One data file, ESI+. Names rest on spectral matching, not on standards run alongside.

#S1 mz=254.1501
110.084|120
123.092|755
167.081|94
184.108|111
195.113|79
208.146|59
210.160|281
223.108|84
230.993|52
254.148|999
Unassigned. Retention 59 s.

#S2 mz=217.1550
84.081|46 "C5H10N+ (C5H11NO3 lost)"
109.101|40 "C8H13+ (C2H8N2O3 lost)"
112.076|73 "C6H10NO+ (C4H11NO2 lost)"
118.086|141 "C5H12NO2+ (C5H9NO lost)"
129.102|52 "C6H13N2O+ (C4H8O2 lost)"
157.096|46 "C7H13N2O2+ (C3H8O lost)"
158.080|50
171.112|51 "C8H15N2O2+ (C2H6O lost)"
171.149|81 "C9H19N2O+ (CH2O2 lost)"
217.154|999 "C10H21N2O3+ precursor"
C10H21N2O3+; most likely C10H20N2O3 as [M+H]+. No structure assigned. Likely class: Carboxylic acids and derivatives. (p = 0.80). Retention 74 s.

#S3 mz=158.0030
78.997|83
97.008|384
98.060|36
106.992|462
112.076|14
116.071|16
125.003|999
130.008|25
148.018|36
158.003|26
No annotation. Retention 89 s.

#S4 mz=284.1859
116.071|17
152.107|17
178.086|18
226.144|999 "C12H20NO3+ (C3H6O lost)"
238.071|18
238.105|22
238.143|17
266.101|25
266.141|33
284.186|743 "C15H26NO4+ precursor"
The ion is C15H26NO4+. (p = 0.99). Retention 101 s.

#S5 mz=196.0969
87.044|67 "C4H7O2+ (C6H7NO lost)"
113.964|19
129.054|17
150.055|31
150.091|17
151.075|37
163.063|33
168.065|14
178.086|999 "C10H12NO2+ (H2O lost)"
196.096|578 "C10H14NO3+ precursor"
The ion is C10H14NO3+. (p = 1.00). Retention 82 s.

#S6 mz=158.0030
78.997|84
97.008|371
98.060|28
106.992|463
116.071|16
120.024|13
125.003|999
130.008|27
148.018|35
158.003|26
Not annotated. Retention 83 s.

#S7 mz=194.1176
107.049|12 "C7H7O+ (C4H9NO lost)"
121.089|31 "C8H11N+•"
135.044|119 "C8H7O2+ (C3H9N lost)"
135.080|12 "C9H11O+ (C2H5NO lost)"
162.091|12 "C10H12NO+ (CH4O lost)"
170.973|16
176.070|25
176.107|36 "C11H14NO+ (H2O lost)"
177.090|19 "C11H13O2+ (NH3 lost)"
194.117|999 "C11H16NO2+ precursor"
The ion is C11H16NO2+. (p = 0.99). Retention 105 s.

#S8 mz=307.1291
190.107|16
245.128|33 "C14H17N2O2+ (CH2O3 lost)"
261.124|31 "C14H17N2O3+ (CH2O2 lost)"
263.140|20 "C14H19N2O3+ (CO2 lost)"
263.176|30
271.107|32 "C15H15N2O3+ (2 H2O lost)"
289.083|27
289.118|171 "C15H17N2O4+ (H2O lost)"
289.154|20
307.130|999 "C15H19N2O5+ precursor"
The ion is C15H19N2O5+. Possibly formed in the source. (p = 1.00). Retention 78 s.

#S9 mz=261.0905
101.042|148 "C5H9S+ (C5H8N2O4 lost)"
112.076|47 "C6H10NO+ (C4H7NO3S lost)"
113.079|29
140.071|34
169.097|34
172.043|999 "C7H10NO2S+ (C3H7NO2 lost)"
211.108|30
215.085|56 "C9H15N2O2S+ (CH2O2 lost)"
244.064|84 "C10H14NO4S+ (NH3 lost)"
261.091|197 "C10H17N2O4S+ precursor"
The ion is C10H17N2O4S+. Likely class: Carboxylic acids and derivatives. (p = 0.95). Retention 83 s.

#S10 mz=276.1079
84.044|35
85.028|60 "C4H5O2+ (C7H13NO5 lost)"
96.044|59 "C5H6NO+ (C6H12O6 lost)"
98.060|66 "C5H8NO+ (C6H10O6 lost)"
126.055|206 "C6H8NO2+ (C5H10O5 lost)"
138.055|999 "C7H8NO2+ (C4H10O5 lost)"
144.066|238 "C6H10NO3+ (C5H8O4 lost)"
168.066|225 "C8H10NO3+ (C3H8O4 lost)"
186.076|148 "C8H12NO4+ (C3H6O3 lost)"
258.112|39
The ion is C11H18NO7+. Likely class: Organooxygen compounds. (p = 1.00). Retention 78 s.

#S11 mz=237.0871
146.060|999 "C9H8NO+ (C2H5NO3 lost)"
159.065|13
191.081|14
219.077|31
219.112|20
237.089|111 "C11H13N2O4+ precursor"
The ion is C11H13N2O4+. (p = 0.99). Retention 60 s.
Possible structures for C11H12N2O4 [M+H]+ (probability): 3-(3-hydroxy-2-oxo-2,3-dihydro-1H-indol-3-yl)-alanine, NC(CC1(O)C(=O)Nc2ccccc21)C(=O)O: 0.34; O=C(O)C(Cc1c[nH]c2ccc(O)cc12)NO: 0.06; Formylkynurenine, NC(CC(=O)c1ccccc1NC=O)C(=O)O: 0.04; none of these: 0.56

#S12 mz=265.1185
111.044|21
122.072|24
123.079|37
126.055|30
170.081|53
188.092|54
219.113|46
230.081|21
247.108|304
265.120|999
Not annotated. Retention 81 s.

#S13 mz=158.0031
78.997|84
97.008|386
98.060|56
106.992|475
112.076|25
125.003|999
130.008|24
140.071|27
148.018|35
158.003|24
No confident match or formula. Retention 96 s.

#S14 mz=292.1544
96.081|12 "C6H10N+ (C10H12O4 lost)"
98.060|10 "C5H8NO+ (C11H14O3 lost)"
100.076|19 "C5H10NO+ (C11H12O3 lost)"
246.148|16 "C15H20NO2+ (CH2O2 lost)"
256.133|12 "C16H18NO2+ (2 H2O lost)"
260.149|11
274.112|18
274.145|53 "C16H20NO3+ (H2O lost)"
275.103|11
292.155|999 "C16H22NO4+ precursor"
The ion is C16H22NO4+. (p = 0.99). Retention 85 s.
Possible structures for C16H21NO4 [M+H]+ (probability): O=C1CC2CC3C(=O)C4(O)N5CCCC13C4(C2)C(O)CC5: 0.19; O=C1C=C2C(O)(CCCN3CCC4=CCC(O)CC423)CO1: 0.05; CC1(O)CC(=O)C23CCC4N5CCC(O5)C42C(=O)CC3C1: 0.04; none of these: 0.72

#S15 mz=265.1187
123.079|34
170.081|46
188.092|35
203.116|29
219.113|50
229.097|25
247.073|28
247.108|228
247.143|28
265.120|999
Unknown. Retention 88 s.

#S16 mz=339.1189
247.110|73
275.102|144 "C14H15N2O4+ (CH2O2 + H2O lost)"
277.118|91 "C14H17N2O4+ (CH2O3 lost)"
293.113|149 "C14H17N2O5+ (CH2O2 lost)"
303.097|141 "C15H15N2O5+ (2 H2O lost)"
304.083|65 "C15H14NO6+ (H2O + NH3 lost)"
321.108|614 "C15H17N2O6+ (H2O lost)"
321.146|152
322.091|92 "C15H16NO7+ (NH3 lost)"
339.118|999 "C15H19N2O7+ precursor"
C15H19N2O7+; most likely C15H18N2O7 as [M+H]+. No structure assigned. (p = 0.87). Retention 84 s.

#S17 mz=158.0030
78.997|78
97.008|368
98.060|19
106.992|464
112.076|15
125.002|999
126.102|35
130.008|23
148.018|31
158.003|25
Not annotated. Retention 59 s.

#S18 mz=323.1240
259.107|61 "C14H15N2O3+ (CH2O2 + H2O lost)"
261.123|72 "C14H17N2O3+ (CH2O3 lost)"
277.118|119 "C14H17N2O4+ (CH2O2 lost)"
279.135|68 "C14H19N2O4+ (CO2 lost)"
287.102|57 "C15H15N2O4+ (2 H2O lost)"
305.077|41
305.113|289 "C15H17N2O5+ (H2O lost)"
305.150|103
306.099|54
323.124|999 "C15H19N2O6+ precursor"
The ion is C15H19N2O6+. (p = 1.00). Retention 102 s.

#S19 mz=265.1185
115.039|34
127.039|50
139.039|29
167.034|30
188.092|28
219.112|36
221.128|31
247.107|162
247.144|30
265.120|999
No confident match or formula. Retention 69 s.

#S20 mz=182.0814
91.054|74 "C7H7+ (C2H5NO3 lost)"
95.049|29 "C6H7O+ (C3H5NO2 lost)"
119.049|227 "C8H7O+ (CH5NO2 lost)"
123.044|371 "C7H7O2+ (C2H5NO lost)"
133.049|26
136.076|999 "C8H10NO+ (CH2O2 lost)"
147.044|197 "C9H7O2+ (H2O + NH3 lost)"
164.107|75
165.055|460 "C9H9O3+ (NH3 lost)"
182.081|59 "C9H12NO3+ precursor"
Tyrosine, C9H11NO3, [M+H]+, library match (level 2). SMILES NC(Cc1ccc(O)cc1)C(=O)O. Class: Carboxylic acids and derivatives. Retention 56 s.

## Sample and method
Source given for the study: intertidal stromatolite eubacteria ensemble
Instrument: Q Exactive
Setting: marine water
Site: S9
Material: pool water (dissolved organic matter)
Method: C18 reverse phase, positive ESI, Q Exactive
Extract: methanol (100%)
Title: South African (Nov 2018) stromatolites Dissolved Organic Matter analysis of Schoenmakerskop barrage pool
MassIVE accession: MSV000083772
